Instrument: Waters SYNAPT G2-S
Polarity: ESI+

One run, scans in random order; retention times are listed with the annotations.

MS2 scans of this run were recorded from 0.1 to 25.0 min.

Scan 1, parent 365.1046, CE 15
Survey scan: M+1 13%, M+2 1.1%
365.1050 100 [C12H22NaO11+ (precursor)] | 307.2693 2 | 306.0853 4 | 305.0837 28 [C10H18NaO9+ loss of C2H4O2] | 275.0768 2 [C11H15O8+ loss of CH7NaO3] | 203.0557 3 [C8H11O6+ loss of C4H11NaO5] | 203.0506 4 | 186.9104 5 | 164.9296 5 | 128.9552 4
Identity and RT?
Ion formula C12H22NaO11+; adduct and structure open. Confidence 1.00. RT = 11.5 min.
Candidates for C12H22O11 [M+Na]+, with the chance of each: 10% Melibiose, OCC1OC(OCC2OC(O)C(O)C(O)C2O)C(O)C(O)C1O; 3% OC1OC(COCC2OC(O)C(O)C(O)C2O)C(O)C(O)C1O; 87% not listed

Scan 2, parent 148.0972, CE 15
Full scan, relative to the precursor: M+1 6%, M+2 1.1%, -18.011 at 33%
148.0968 100 [C6H14NO3+ (precursor)] | 120.0555 7 | 114.0910 4 | 112.1326 4 | 112.0388 14 | 102.0923 52 [C5H12NO+ loss of CH2O2]
What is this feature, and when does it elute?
Ion formula C6H14NO3+; adduct and structure open. Confidence 0.92. RT = 8.5 min

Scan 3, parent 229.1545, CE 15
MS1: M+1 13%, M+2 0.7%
229.1543 100 [C11H21N2O3+ (precursor)] | 172.0974 2 | 156.0912 2 | 142.0861 86 [C7H12NO2+ loss of C4H9NO] | 130.0891 3 | 126.0927 5 [C7H12NO+ loss of C4H9NO2] | 124.0776 5 | 116.0725 2 | 114.0914 4 [C6H12NO+ loss of C5H9NO2] | 114.0568 4
Identity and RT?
Ion formula C11H21N2O3+; adduct and structure open. Confidence 0.99. RT = 10.4 min.
Candidates, with the chance of each: 41% Tmap, CC(C(=O)N1CCCC1C(=O)[O-])[N+](C)(C)C as [M]+; 3% C[N+](C)(C)CCC(=O)N1CCCC1C(=O)O as [M]+ (in silico); 56% not listed

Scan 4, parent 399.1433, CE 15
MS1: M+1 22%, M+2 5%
298.0961 3 | 283.2631 2 | 251.0987 7 | 250.0932 51 [C10H12N5O3+ loss of C5H11NO2S] | 232.0843 2 | 221.8559 2 | 137.0674 2 | 136.0625 100 [C5H6N5+] | 119.0360 5 [C5H3N4+] | 102.0557 4 [C4H8NO2+]
Which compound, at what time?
Ion formula C15H23N6O5S+; adduct and structure open. Likely class: 5'-deoxyribonucleosides. Confidence 1.00. RT = 13.2 min

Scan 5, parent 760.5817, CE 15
760.5854 29 [C42H83NO8P+ (precursor)] | 429.0856 7 | 342.0195 11 | 283.0474 10 | 282.0519 10 | 281.0495 39 | 222.0844 15 | 184.0727 100 [C9H12O4+•] | 147.0640 10 | 125.0011 8 [C2H6O4P+]
What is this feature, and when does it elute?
Ion formula C42H83NO8P+; adduct and structure open. Likely class: Glycerophospholipids. Confidence 0.97. RT = 7.7 min

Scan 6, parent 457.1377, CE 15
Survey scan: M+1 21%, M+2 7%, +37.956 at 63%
382.1063 19 [C16H20N3O6S+ loss of C2H5NO2] | 328.0945 5 [C16H14N3O5+ loss of C2H11NO3S] | 208.0426 39 [C10H10NO2S+] | 182.0263 7 | 167.0363 5 | 166.0325 39 [C8H8NOS+] | 149.0058 8 [C8H5OS+] | 141.0189 7 | 140.0168 100 [C6H6NOS+] | 129.0658 4 [C5H9N2O2+]
What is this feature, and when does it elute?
Likely formula C18H24N4O8S ([M+H]+, ion C18H25N4O8S+). Likely class: Carboxylic acids and derivatives. Confidence 1.00. RT = 10.2 min.
Candidates for C18H24N4O8S [M+H]+, with the chance of each: 52% acetaminophen glutathione conjugate, CC(=O)Nc1ccc(O)c(SCC(NC(=O)CCC(N)C(=O)O)C(=O)NCC(=O)O)c1; 48% not listed

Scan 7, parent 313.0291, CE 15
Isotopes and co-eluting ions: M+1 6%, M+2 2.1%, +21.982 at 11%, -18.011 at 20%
313.0276 30 [C7H15NaO10P+ (precursor)] | 295.0185 100 [C7H13NaO9P+ loss of H2O] | 280.8734 20 | 277.0111 14 | 277.0054 16 | 233.0603 19 | 223.0009 20 [C6H8O7P+ loss of CH7NaO3] | 215.0540 23 [C7H12NaO6+ loss of H3PO4] | 161.0222 15 | 120.9666 18
Which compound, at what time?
Ion formula C7H15NaO10P+; adduct and structure open. Confidence 0.95. RT = 12.1 min.
Candidates for C7H15O10P [M+Na]+, with the chance of each: 14% O=CC(O)C(O)C(O)C(O)C(O)COP(=O)(O)O; 9% Sedoheptulose 7-phosphate, O=C(CO)C(O)C(O)C(O)C(O)COP(=O)(O)O; 7% glycero-manno-heptose 7-phosphate, O=P(O)(O)OCC(O)C1OC(O)C(O)C(O)C1O; 70% not listed

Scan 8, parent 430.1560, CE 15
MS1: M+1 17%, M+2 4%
430.1566 6 [C16H24N5O9+ (precursor)] | 324.9818 1 | 311.2917 1 | 269.1038 2 | 268.1039 9 | 147.0685 2 | 137.0670 4 | 137.0616 4 | 136.0627 100 [C5H6N5+] | 119.0344 3
Identity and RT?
Likely formula C16H23N5O9 ([M+H]+, ion C16H24N5O9+). Likely class: Purine nucleosides. Confidence 0.98. RT = 8.3 min.
Candidates for C16H23N5O9 [M+H]+, with the chance of each: 22% Nc1ncnc2c1ncn2C1OC(CO)C(OC2OC(CO)C(O)C(O)C2O)C1O; 13% Nc1ncnc2c1ncn2C1OC(COC2OC(CO)C(O)C(O)C2O)C(O)C1O (in silico); 65% not listed

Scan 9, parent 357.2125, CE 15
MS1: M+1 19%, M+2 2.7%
357.2126 100 [C16H29N4O5+ (precursor)] | 340.1852 24 | 312.1925 14 [C15H26N3O4+ loss of CH3NO] | 229.1546 92 [C11H21N2O3+ loss of C5H8N2O2] | 168.0892 19 [C8H12N2O2+•] | 152.0703 35 [C8H10NO2+] | 142.0873 32 [C7H12NO2+] | 130.0859 17 [C6H12NO2+] | 124.0762 13 [C7H10NO+] | 104.1080 17 [C5H14NO+]
Which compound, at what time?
Tentative composition C16H29N4O5+. Confidence 0.80. RT = 11.0 min
